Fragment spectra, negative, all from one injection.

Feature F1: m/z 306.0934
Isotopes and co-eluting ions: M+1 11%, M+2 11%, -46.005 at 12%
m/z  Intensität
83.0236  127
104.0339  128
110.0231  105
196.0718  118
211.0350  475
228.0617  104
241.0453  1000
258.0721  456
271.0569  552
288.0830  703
The ion is C10H16N3O8-. Class: Carboxylic acids and derivatives. This ion alone may not settle the call. Confidence 0.90. Retention time: 592 s. Energy setting: 30.
Peak formulas, by exact mass: 83.0236 C3H3N2O-; 104.0339 C3H6NO3-; 110.0231 C5H4NO2-; 196.0718 C8H10N3O3-; 211.0350 C8H7N2O5- (C2H9NO3 lost); 241.0453 C9H9N2O6- (CH7NO2 lost); 258.0721 C9H12N3O6- (CH4O2 lost)

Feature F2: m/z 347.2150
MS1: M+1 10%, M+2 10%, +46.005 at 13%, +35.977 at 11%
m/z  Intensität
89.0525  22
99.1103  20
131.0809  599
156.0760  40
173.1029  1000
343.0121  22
The ion is C12H27N8O4-. Class: Carboxylic acids and derivatives. Confidence 1.00. Retention time: 576 s. Energy setting: 30.
Peak formulas, by exact mass: 131.0809 C5H11N2O2-; 156.0760 C6H10N3O2-; 173.1029 C6H13N4O2-

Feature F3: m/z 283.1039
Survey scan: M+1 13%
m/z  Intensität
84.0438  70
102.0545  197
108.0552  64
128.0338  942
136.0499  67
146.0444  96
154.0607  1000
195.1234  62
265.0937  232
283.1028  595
The ion is C11H15N4O5-. Class: Carboxylic acids and derivatives. Confidence 1.00. Retention time: 583 s. Energy setting: 30.
Peak formulas, by exact mass: 84.0438 C4H6NO-; 102.0545 C4H8NO2-; 108.0552 C5H6N3-; 128.0338 C5H6NO3-; 136.0499 C6H6N3O-; 146.0444 C5H8NO4-; 154.0607 C6H8N3O2-; 195.1234 C9H15N4O- (C2O4 lost); 283.1028 C11H15N4O5- (precursor)

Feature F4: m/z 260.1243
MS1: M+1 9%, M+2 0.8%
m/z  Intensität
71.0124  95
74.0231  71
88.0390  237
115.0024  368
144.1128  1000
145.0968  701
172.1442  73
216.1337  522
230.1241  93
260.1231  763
The ion is C10H18N3O5-. Confidence 0.99. Retention time: 599 s. Energy setting: 30.
Peak formulas, by exact mass: 71.0124 C3H3O2-; 74.0231 C2H4NO2-; 88.0390 C3H6NO2-; 115.0024 C4H3O4-; 144.1128 C6H14N3O-; 145.0968 C6H13N2O2-; 172.1442 C8H18N3O- (C2O4 lost); 216.1337 C9H18N3O3- (CO2 lost); 260.1231 C10H18N3O5- (precursor)

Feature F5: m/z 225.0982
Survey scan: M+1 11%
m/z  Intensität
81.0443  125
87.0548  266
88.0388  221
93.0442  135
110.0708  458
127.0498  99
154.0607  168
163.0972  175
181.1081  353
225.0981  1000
Ion C9H13N4O3-, likely [M-H]- of C9H14N4O3; structure open. Class: Carboxylic acids and derivatives. Confidence 0.99. Retention time: 581 s. Energy setting: 30.
Possible structures for C9H14N4O3 [M-H]- (probability): Alanylhistidine, CC(N)C(=O)NC(Cc1cnc[nH]1)C(=O)O (42%); Carnosine, NCCC(=O)NC(Cc1cnc[nH]1)C(=O)O (34%); none of these (24%)
Peak formulas, by exact mass: 81.0443 C4H5N2-; 87.0548 C3H7N2O-; 88.0388 C3H6NO2-; 93.0442 C5H5N2-; 110.0708 C5H8N3-; 127.0498 C5H7N2O2- (C4H6N2O lost); 154.0607 C6H8N3O2- (C3H5NO lost); 163.0972 C8H11N4- (CH2O3 lost); 181.1081 C8H13N4O- (CO2 lost); 225.0981 C9H13N4O3- (precursor)

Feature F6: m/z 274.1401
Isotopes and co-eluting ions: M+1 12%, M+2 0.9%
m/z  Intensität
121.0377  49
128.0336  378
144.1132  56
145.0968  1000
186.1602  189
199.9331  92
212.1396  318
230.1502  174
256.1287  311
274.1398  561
The ion is C11H20N3O5-. Class: Carboxylic acids and derivatives. Confidence 1.00. Retention time: 594 s. Energy setting: 30.
Peak formulas, by exact mass: 128.0336 C5H6NO3-; 144.1132 C6H14N3O-; 145.0968 C6H13N2O2-; 186.1602 C9H20N3O- (C2O4 lost); 212.1396 C10H18N3O2- (CH2O3 lost); 230.1502 C10H20N3O3- (CO2 lost); 256.1287 C11H18N3O4- (H2O lost); 274.1398 C11H20N3O5- (precursor)

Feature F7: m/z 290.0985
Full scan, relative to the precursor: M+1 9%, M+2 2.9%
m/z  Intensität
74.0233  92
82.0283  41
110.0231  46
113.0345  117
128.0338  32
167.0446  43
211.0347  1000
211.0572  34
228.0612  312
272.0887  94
Ion C10H16N3O7-, likely [M-H]- of C10H17N3O7; structure open. Class: Polypeptides. Confidence 0.98. Retention time: 573 s. Energy setting: 30.
Possible structures for C10H17N3O7 [M-H]- (probability): Asp-Thr-Gly, CC(O)C(NC(=O)C(N)CC(=O)O)C(=O)NCC(=O)O (7%); Asp-Gly-Thr, CC(O)C(NC(=O)CNC(=O)C(N)CC(=O)O)C(=O)O (6%); none of these (87%)
Peak formulas, by exact mass: 74.0233 C2H4NO2-; 82.0283 C4H4NO-; 110.0231 C5H4NO2-; 113.0345 C4H5N2O2-; 167.0446 C7H7N2O3-; 211.0347 C8H7N2O5- (C2H9NO2 lost); 228.0612 C8H10N3O5- (C2H6O2 lost)

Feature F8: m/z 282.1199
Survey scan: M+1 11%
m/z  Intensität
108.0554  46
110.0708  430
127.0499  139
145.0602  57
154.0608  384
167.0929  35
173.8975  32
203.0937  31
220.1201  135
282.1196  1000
The ion is C11H16N5O4-. Confidence 1.00. Retention time: 590 s. Energy setting: 30.
Peak formulas, by exact mass: 108.0554 C5H6N3-; 110.0708 C5H8N3-; 127.0499 C5H7N2O2-; 145.0602 C5H9N2O3-; 154.0608 C6H8N3O2-; 167.0929 C7H11N4O-; 282.1196 C11H16N5O4- (precursor)

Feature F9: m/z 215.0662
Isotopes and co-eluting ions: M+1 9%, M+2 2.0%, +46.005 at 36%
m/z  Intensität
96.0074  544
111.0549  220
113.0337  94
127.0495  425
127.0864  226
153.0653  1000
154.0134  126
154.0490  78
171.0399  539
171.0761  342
Best ion formula, uncertain: C8H11N2O5-. Confidence 0.87. Retention time: 571 s. Energy setting: 30.
Peak formulas, by exact mass: 96.0074 C4H2NO2-; 111.0549 C5H7N2O-; 113.0337 C4H5N2O2-; 127.0495 C5H7N2O2- (C3H4O3 lost); 127.0864 C6H11N2O- (C2O4 lost); 153.0653 C7H9N2O2- (CH2O3 lost); 154.0134 C6H4NO4- (C2H7NO lost); 154.0490 C7H8NO3- (CH3NO2 lost); 171.0399 C6H7N2O4- (C2H4O lost); 171.0761 C7H11N2O3- (CO2 lost)

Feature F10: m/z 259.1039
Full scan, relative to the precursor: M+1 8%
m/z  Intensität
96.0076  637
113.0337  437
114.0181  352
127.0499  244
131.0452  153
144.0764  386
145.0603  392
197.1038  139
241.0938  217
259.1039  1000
The ion is C9H15N4O5-. Confidence 1.00. Retention time: 572 s. Energy setting: 30.
Peak formulas, by exact mass: 96.0076 C4H2NO2-; 113.0337 C4H5N2O2-; 114.0181 C4H4NO3-; 127.0499 C5H7N2O2-; 131.0452 C4H7N2O3-; 144.0764 C5H10N3O2-; 145.0603 C5H9N2O3-; 197.1038 C8H13N4O2- (CH2O3 lost); 259.1039 C9H15N4O5- (precursor)

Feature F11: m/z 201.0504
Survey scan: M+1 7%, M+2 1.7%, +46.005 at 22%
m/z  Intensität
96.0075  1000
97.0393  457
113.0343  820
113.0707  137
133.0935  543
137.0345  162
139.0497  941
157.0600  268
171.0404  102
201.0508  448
Best ion formula, uncertain: C7H9N2O5-. Confidence 0.60. Retention time: 585 s. Energy setting: 30.
Peak formulas, by exact mass: 96.0075 C4H2NO2-; 97.0393 C4H5N2O-; 113.0343 C4H5N2O2- (C3H4O3 lost); 113.0707 C5H9N2O- (C2O4 lost); 137.0345 C6H5N2O2- (CH2O2 + H2O lost); 139.0497 C6H7N2O2- (CH2O3 lost); 157.0600 C6H9N2O3- (CO2 lost); 171.0404 C6H7N2O4- (CH2O lost); 201.0508 C7H9N2O5- (precursor)

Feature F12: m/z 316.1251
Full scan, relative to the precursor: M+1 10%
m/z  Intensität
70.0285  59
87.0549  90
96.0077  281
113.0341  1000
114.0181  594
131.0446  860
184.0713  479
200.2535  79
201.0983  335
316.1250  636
The ion is C11H18N5O6-. Confidence 1.00. Retention time: 582 s. Energy setting: 30.
Peak formulas, by exact mass: 70.0285 C3H4NO-; 87.0549 C3H7N2O-; 96.0077 C4H2NO2-; 113.0341 C4H5N2O2-; 114.0181 C4H4NO3-; 131.0446 C4H7N2O3-; 184.0713 C7H10N3O3-; 316.1250 C11H18N5O6- (precursor)

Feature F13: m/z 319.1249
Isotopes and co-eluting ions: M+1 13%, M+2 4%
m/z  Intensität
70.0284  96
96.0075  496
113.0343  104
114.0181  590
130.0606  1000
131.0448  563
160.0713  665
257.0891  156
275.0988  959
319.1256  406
Ion C11H19N4O7-, likely [M-H]- of C11H20N4O7; structure open. Class: Polypeptides. Confidence 0.99. Retention time: 580 s. Energy setting: 30.
Possible structures for C11H20N4O7 [M-H]- (probability): Ser-Thr-Asn, CC(O)C(NC(=O)C(N)CO)C(=O)NC(CC(N)=O)C(=O)O (44%); Thr-Ser-Asn, CC(O)C(N)C(=O)NC(CO)C(=O)NC(CC(N)=O)C(=O)O (4%); none of these (52%)
Peak formulas, by exact mass: 70.0284 C3H4NO-; 96.0075 C4H2NO2-; 113.0343 C4H5N2O2-; 114.0181 C4H4NO3-; 130.0606 C4H8N3O2-; 131.0448 C4H7N2O3-; 160.0713 C5H10N3O3-; 319.1256 C11H19N4O7- (precursor)

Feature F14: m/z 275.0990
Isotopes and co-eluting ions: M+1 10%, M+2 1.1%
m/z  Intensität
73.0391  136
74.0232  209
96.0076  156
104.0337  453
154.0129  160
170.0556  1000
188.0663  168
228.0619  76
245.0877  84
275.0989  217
The ion is C9H15N4O6-. Class: Polypeptides. Confidence 1.00. Possibly an in-source product of F13. Retention time: 582 s. Energy setting: 30.
Peak formulas, by exact mass: 73.0391 C2H5N2O-; 74.0232 C2H4NO2-; 96.0076 C4H2NO2-; 104.0337 C3H6NO3-; 154.0129 C6H4NO4-; 170.0556 C6H8N3O3-; 188.0663 C6H10N3O4- (C3H5NO2 lost); 228.0619 C8H10N3O5- (CH5NO lost); 245.0877 C8H13N4O5- (CH2O lost); 275.0989 C9H15N4O6- (precursor)

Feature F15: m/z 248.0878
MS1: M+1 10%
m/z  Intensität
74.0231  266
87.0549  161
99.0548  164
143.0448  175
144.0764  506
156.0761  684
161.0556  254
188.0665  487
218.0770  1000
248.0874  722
The ion is C8H14N3O6-. Class: Polypeptides. Confidence 1.00. Retention time: 579 s. Energy setting: 30.
Peak formulas, by exact mass: 74.0231 C2H4NO2-; 87.0549 C3H7N2O-; 99.0548 C4H7N2O-; 143.0448 C5H7N2O3-; 144.0764 C5H10N3O2-; 156.0761 C6H10N3O2- (C2H4O4 lost); 161.0556 C5H9N2O4- (C3H5NO2 lost); 188.0665 C6H10N3O4- (C2H4O2 lost); 218.0770 C7H12N3O5- (CH2O lost); 248.0874 C8H14N3O6- (precursor)

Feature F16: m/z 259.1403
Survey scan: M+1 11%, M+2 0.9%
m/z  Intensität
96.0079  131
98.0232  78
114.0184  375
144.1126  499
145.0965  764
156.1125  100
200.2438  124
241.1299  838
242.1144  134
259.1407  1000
The ion is C10H19N4O4-. Class: Carboxylic acids and derivatives. Confidence 0.99. Retention time: 599 s. Energy setting: 30.
Peak formulas, by exact mass: 96.0079 C4H2NO2-; 98.0232 C4H4NO2-; 114.0184 C4H4NO3-; 144.1126 C6H14N3O-; 145.0965 C6H13N2O2-; 156.1125 C7H14N3O-; 241.1299 C10H17N4O3- (H2O lost); 259.1407 C10H19N4O4- (precursor)

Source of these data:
Organism: Homo sapiens
Mass spectrometer: Thermo Q Exactive Plus Orbitrap
Study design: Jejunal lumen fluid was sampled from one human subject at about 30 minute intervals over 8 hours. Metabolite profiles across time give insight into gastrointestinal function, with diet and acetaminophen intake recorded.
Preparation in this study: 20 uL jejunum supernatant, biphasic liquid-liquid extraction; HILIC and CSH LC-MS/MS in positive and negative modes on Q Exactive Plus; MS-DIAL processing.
This injection: method: HILIC, negative mode; material: jejunum lumen supernatant; time: time point 3; factor: Time point 3
Title: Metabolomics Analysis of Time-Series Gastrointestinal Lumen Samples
